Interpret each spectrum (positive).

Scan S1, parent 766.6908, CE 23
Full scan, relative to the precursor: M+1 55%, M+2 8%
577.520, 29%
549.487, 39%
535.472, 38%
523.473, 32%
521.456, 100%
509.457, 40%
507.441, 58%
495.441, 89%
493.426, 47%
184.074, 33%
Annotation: Formula only (level 4): ion C47H92NO6+; adduct uncertain. Eluted at 10.9 min.
Peak assignments: 577.520 C37H69O4+ (loss of C10H23NO2) | 549.487 C35H65O4+ | 535.472 C34H63O4+ | 523.473 C33H63O4+ | 521.456 C33H61O4+ | 509.457 C32H61O4+ | 507.441 C32H59O4+ | 495.441 C31H59O4+ | 493.426 C31H57O4+ | 184.074 C9H12O4+•

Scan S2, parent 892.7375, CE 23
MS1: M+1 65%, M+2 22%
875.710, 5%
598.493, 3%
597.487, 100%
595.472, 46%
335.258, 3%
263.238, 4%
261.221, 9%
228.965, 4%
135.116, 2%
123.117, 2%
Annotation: Lipid: TG 54:8 (C57H94O6, [M+NH4]+). Only the total of carbons and double bonds is known. Eluted at 10.9 min.
Peak assignments: 875.710 C57H95O6+ (loss of NH3) | 597.487 C39H65O4+ | 595.472 C39H63O4+ | 261.221 C18H29O+

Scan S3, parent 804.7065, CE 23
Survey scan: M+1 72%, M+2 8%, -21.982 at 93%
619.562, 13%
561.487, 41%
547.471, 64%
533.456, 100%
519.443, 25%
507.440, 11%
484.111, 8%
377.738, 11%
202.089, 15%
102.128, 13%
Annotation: Composition C50H94NO6+; not identified further. Likely class: Glycerolipids. Estimated probability 1.00. Eluted at 11.0 min.
Peak assignments: 561.487 C36H65O4+ | 547.471 C35H63O4+ | 533.456 C34H61O4+ | 507.440 C32H59O4+

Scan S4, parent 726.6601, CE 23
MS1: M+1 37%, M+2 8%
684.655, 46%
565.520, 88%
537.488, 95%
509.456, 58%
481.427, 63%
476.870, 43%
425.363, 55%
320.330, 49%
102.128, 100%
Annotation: Composition C44H88NO6+; not identified further. Likely class: Glycerolipids. Estimated probability 0.99. Eluted at 11.0 min.
Peak assignments: 565.520 C36H69O4+ (loss of C8H19NO2) | 537.488 C34H65O4+ (loss of C10H23NO2) | 509.456 C32H61O4+ | 425.363 C26H49O4+ | 320.330 C22H42N+

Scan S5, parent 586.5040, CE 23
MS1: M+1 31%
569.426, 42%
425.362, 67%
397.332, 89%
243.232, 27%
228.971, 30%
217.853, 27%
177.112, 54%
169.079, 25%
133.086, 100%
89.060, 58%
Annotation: Ion formula probably C34H68NO6+. Eluted at 11.1 min.
Peak assignments: 425.362 C26H49O4+ (loss of C8H19NO2) | 397.332 C24H45O4+ (loss of C10H23NO2) | 243.232 C15H31O2+

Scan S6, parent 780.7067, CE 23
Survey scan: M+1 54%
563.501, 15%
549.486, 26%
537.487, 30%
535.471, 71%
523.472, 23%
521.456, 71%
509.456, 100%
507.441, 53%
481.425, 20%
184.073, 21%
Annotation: triacylglycerol; TG 45:1; C48H90O6; [M+NH4]+. Only the total of carbons and double bonds is known. Eluted at 11.1 min.
Peak assignments: 549.486 C35H65O4+ | 537.487 C34H65O4+ | 535.471 C34H63O4+ | 523.472 C33H63O4+ | 521.456 C33H61O4+ | 509.456 C32H61O4+ | 507.441 C32H59O4+ | 481.425 C30H57O4+

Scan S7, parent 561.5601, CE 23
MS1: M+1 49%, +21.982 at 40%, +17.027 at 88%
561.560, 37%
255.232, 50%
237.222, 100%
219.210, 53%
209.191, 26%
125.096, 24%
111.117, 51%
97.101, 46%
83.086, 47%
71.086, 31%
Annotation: Ion formula probably C38H73O2+. Estimated probability 0.85. Eluted at 11.1 min.
Peak assignments: 561.560 precursor | 255.232 C16H31O2+ | 237.222 C16H29O+ | 219.210 C16H27+ | 209.191 C14H25O+ | 125.096 C8H13O+ | 111.117 C8H15+ | 97.101 C7H13+ | 83.086 C6H11+ | 71.086 C5H11+

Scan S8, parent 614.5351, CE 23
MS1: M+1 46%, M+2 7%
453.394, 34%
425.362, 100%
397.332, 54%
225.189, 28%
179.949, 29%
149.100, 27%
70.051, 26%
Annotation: Ion C36H72NO6+, likely [M+NH4]+ of C36H68O6; structure open. Likely class: Glycerolipids. Estimated probability 0.92. Eluted at 11.1 min.
Peak assignments: 453.394 C28H53O4+ (loss of C8H19NO2) | 425.362 C26H49O4+ (loss of C10H23NO2) | 397.332 C24H45O4+

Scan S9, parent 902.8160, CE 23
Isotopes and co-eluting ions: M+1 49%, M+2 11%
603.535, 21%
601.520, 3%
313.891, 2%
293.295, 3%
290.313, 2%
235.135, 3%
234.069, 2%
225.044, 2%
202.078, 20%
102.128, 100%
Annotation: Composition C57H108NO6+; not identified further. Estimated probability 0.94. Eluted at 11.2 min.
Peak assignments: 603.535 C39H71O4+ | 202.078 C16H10+•

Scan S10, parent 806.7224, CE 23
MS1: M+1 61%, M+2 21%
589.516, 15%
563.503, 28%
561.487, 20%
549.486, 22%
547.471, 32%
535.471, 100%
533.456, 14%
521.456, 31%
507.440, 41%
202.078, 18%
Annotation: [M+NH4]+ of TG 47:2, C50H92O6 (rule-based lipid annotation). Eluted at 11.2 min.
Peak assignments: 563.503 C36H67O4+ | 561.487 C36H65O4+ | 549.486 C35H65O4+ | 547.471 C35H63O4+ | 535.471 C34H63O4+ | 533.456 C34H61O4+ | 521.456 C33H61O4+ | 507.440 C32H59O4+

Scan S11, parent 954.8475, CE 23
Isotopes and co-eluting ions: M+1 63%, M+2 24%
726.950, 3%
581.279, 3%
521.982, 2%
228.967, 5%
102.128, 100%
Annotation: Composition C61H112NO6+; not identified further. Likely class: Glycerolipids. Estimated probability 0.93. Eluted at 11.3 min.

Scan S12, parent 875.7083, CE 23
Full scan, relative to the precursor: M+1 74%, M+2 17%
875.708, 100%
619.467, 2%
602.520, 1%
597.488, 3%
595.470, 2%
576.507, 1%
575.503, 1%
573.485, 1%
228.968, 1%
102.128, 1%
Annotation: Ion C55H96NaO6+, likely [M+Na]+ of C55H96O6; structure open. Likely class: Glycerolipids. Estimated probability 0.92. Eluted at 11.4 min.
Peak assignments: 875.708 precursor | 597.488 C39H65O4+ | 595.470 C37H64NaO4+ | 575.503 C37H67O4+ | 573.485 C35H66NaO4+

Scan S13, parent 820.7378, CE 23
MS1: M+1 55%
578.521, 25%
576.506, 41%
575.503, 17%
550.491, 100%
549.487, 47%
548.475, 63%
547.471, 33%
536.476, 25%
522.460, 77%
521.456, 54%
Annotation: [M+NH4]+ of TG 48:2, C51H94O6 (rule-based lipid annotation). Eluted at 11.4 min.
Peak assignments: 575.503 C37H67O4+ | 549.487 C35H65O4+ | 547.471 C35H63O4+ | 521.456 C33H61O4+

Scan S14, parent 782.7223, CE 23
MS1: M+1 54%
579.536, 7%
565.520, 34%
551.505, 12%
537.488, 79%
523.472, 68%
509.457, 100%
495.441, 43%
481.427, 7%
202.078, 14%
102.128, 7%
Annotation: triacylglycerol; TG 45:0; C48H92O6; [M+NH4]+. Eluted at 11.4 min.
Peak assignments: 579.536 C37H71O4+ | 565.520 C36H69O4+ | 551.505 C35H67O4+ | 537.488 C34H65O4+ | 523.472 C33H63O4+ | 509.457 C32H61O4+ | 495.441 C31H59O4+ | 102.128 C6H16N+

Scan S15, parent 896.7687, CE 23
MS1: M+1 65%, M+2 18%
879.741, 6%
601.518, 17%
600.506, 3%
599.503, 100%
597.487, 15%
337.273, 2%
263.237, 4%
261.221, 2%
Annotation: triacylglycerol; TG 54:6; C57H98O6; [M+NH4]+. Eluted at 11.6 min.
Peak assignments: 879.741 C57H99O6+ (loss of NH3) | 601.518 C39H69O4+ | 599.503 C39H67O4+ | 597.487 C39H65O4+ | 263.237 C18H31O+

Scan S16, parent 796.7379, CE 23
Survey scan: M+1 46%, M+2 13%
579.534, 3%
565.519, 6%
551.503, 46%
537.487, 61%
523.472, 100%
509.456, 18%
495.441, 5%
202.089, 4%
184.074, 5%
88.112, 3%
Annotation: [M+NH4]+ of TG 46:0, C49H94O6 (rule-based lipid annotation). Eluted at 11.6 min.
Peak assignments: 565.519 C36H69O4+ | 551.503 C35H67O4+ | 537.487 C34H65O4+ | 523.472 C33H63O4+ | 509.456 C32H61O4+ | 495.441 C31H59O4+

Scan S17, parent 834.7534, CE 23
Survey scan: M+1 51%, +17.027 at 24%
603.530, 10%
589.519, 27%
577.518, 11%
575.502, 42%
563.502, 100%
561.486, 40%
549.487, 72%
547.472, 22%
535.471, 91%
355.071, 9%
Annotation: Lipid: TG 49:2 (C52H96O6, [M+NH4]+). Eluted at 11.6 min.
Peak assignments: 589.519 C38H69O4+ | 577.518 C37H69O4+ | 575.502 C37H67O4+ | 563.502 C36H67O4+ | 561.486 C36H65O4+ | 549.487 C35H65O4+ | 547.472 C35H63O4+ | 535.471 C34H63O4+

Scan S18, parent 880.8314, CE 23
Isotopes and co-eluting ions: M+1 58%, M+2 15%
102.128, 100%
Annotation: Composition C55H110NO6+; not identified further. Estimated probability 0.93. Eluted at 11.7 min.

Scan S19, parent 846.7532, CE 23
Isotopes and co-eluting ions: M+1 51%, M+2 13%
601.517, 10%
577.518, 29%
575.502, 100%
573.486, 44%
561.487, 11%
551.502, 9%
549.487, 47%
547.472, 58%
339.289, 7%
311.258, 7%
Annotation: Level 3: TG 50:3 | C53H96O6 | [M+NH4]+. Eluted at 11.7 min.
Peak assignments: 601.517 C39H69O4+ | 577.518 C37H69O4+ | 575.502 C37H67O4+ | 573.486 C37H65O4+ | 561.487 C36H65O4+ | 551.502 C35H67O4+ | 549.487 C35H65O4+ | 547.472 C35H63O4+ | 339.289 C21H39O3+ | 311.258 C19H35O3+

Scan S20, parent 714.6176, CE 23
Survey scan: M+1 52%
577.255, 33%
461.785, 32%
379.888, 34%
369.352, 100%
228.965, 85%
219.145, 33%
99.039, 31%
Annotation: CE 22:6, C49H76O2, [M+NH4]+; cholesteryl ester by its class-specific fragments. Eluted at 11.7 min.
Peak assignments: 369.352 C27H45+

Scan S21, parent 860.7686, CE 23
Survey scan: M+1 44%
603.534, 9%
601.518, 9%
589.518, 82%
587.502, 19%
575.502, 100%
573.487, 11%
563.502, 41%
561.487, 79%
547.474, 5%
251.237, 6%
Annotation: Lipid: TG 51:3 (C54H98O6, [M+NH4]+). Eluted at 11.8 min.
Peak assignments: 603.534 C39H71O4+ | 601.518 C39H69O4+ | 589.518 C38H69O4+ | 587.502 C38H67O4+ | 575.502 C37H67O4+ | 573.487 C37H65O4+ | 563.502 C36H67O4+ | 561.487 C36H65O4+ | 547.474 C35H63O4+ | 251.237 C17H31O+

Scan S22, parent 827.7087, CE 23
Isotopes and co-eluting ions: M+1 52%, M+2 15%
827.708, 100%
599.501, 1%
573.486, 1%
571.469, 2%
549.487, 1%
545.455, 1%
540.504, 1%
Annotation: Ion C51H96NaO6+, likely [M+Na]+ of C51H96O6; structure open. Likely class: Glycerolipids. Estimated probability 0.94. Eluted at 11.8 min.
Peak assignments: 827.708 precursor | 599.501 C37H68NaO4+ | 573.486 C35H66NaO4+ | 571.469 C35H64NaO4+

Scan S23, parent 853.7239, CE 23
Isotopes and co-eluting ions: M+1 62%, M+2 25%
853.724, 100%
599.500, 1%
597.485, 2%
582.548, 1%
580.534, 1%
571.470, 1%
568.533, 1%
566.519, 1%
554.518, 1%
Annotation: Ion formula probably C53H98NaO6+. Eluted at 11.8 min.
Peak assignments: 853.724 precursor | 599.500 C37H68NaO4+ | 597.485 C37H66NaO4+ | 571.470 C35H64NaO4+

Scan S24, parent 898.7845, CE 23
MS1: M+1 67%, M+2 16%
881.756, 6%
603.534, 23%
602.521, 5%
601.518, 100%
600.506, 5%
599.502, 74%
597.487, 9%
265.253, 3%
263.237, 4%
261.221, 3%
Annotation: Level 3: TG 54:5 | C57H100O6 | [M+NH4]+. Eluted at 11.9 min.
Peak assignments: 603.534 C39H71O4+ | 601.518 C39H69O4+ | 599.502 C39H67O4+ | 597.487 C39H65O4+ | 263.237 C18H31O+

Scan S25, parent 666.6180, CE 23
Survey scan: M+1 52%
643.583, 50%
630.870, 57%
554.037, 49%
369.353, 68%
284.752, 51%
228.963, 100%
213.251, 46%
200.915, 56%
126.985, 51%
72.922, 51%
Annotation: cholesteryl ester; CE 18:2; C45H76O2; [M+NH4]+. Eluted at 11.9 min.

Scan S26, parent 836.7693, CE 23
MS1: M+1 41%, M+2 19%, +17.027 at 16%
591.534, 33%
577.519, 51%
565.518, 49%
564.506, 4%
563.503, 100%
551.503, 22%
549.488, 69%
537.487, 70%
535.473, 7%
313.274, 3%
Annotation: [M+NH4]+ of TG 49:1, C52H98O6 (rule-based lipid annotation). Eluted at 11.9 min.
Peak assignments: 591.534 C38H71O4+ | 577.519 C37H69O4+ | 565.518 C36H69O4+ | 563.503 C36H67O4+ | 551.503 C35H67O4+ | 549.488 C35H65O4+ | 537.487 C34H65O4+ | 535.473 C34H63O4+

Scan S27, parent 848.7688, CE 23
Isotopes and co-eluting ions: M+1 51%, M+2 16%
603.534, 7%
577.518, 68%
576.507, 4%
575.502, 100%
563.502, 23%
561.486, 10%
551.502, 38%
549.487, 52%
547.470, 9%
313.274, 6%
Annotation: [M+NH4]+ of TG 50:2, C53H98O6 (rule-based lipid annotation). Eluted at 12.0 min.
Peak assignments: 603.534 C39H71O4+ | 577.518 C37H69O4+ | 575.502 C37H67O4+ | 563.502 C36H67O4+ | 561.486 C36H65O4+ | 551.502 C35H67O4+ | 549.487 C35H65O4+ | 313.274 C19H37O3+

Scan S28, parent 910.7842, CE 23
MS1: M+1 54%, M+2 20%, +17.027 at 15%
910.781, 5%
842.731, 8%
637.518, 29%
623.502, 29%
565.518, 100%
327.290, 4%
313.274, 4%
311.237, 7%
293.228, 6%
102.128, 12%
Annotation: Composition C58H104NO6+; not identified further. Likely class: Glycerolipids. Estimated probability 1.00. Eluted at 12.0 min.
Peak assignments: 910.781 precursor | 637.518 C42H69O4+ | 623.502 C41H67O4+ | 565.518 C36H69O4+ | 327.290 C20H39O3+ | 311.237 C22H31O+

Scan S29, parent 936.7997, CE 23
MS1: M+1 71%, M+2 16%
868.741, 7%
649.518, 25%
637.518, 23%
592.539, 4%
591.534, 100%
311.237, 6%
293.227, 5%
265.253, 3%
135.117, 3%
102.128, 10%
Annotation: triacylglycerol; TG 57:7; C60H102O6; [M+NH4]+. Eluted at 12.1 min.
Peak assignments: 868.741 C55H98NO6+ (loss of C5H8) | 649.518 C43H69O4+ | 637.518 C42H69O4+ | 591.534 C38H71O4+ | 311.237 C22H31O+ | 293.227 C22H29+ | 102.128 C6H16N+

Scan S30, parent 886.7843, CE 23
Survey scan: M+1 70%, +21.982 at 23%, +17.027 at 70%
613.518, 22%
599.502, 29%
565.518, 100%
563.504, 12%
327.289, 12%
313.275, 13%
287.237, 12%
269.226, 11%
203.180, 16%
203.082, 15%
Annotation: [M+NH4]+ of TG 53:4, C56H100O6 (rule-based lipid annotation). Eluted at 12.1 min.
Peak assignments: 613.518 C40H69O4+ | 599.502 C39H67O4+ | 565.518 C36H69O4+ | 563.504 C36H67O4+ | 327.289 C20H39O3+ | 313.275 C19H37O3+ | 287.237 C20H31O+ | 269.226 C20H29+ | 203.180 C15H23+

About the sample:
Sample origin: Homo sapiens
MS platform: Thermo Orbitrap Exploris 240
Study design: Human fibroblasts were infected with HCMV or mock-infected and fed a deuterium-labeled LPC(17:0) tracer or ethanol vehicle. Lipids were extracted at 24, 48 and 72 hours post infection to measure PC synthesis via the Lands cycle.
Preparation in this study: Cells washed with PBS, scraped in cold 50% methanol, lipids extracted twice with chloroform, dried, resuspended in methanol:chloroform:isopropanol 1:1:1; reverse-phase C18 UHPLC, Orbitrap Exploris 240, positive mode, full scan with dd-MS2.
Material: cultured fibroblast cells
Strain: HFF-hTERT fibroblasts
Treatment: HCMV infection (TB40/E-GFP)
Time: 48 hours post infection
Data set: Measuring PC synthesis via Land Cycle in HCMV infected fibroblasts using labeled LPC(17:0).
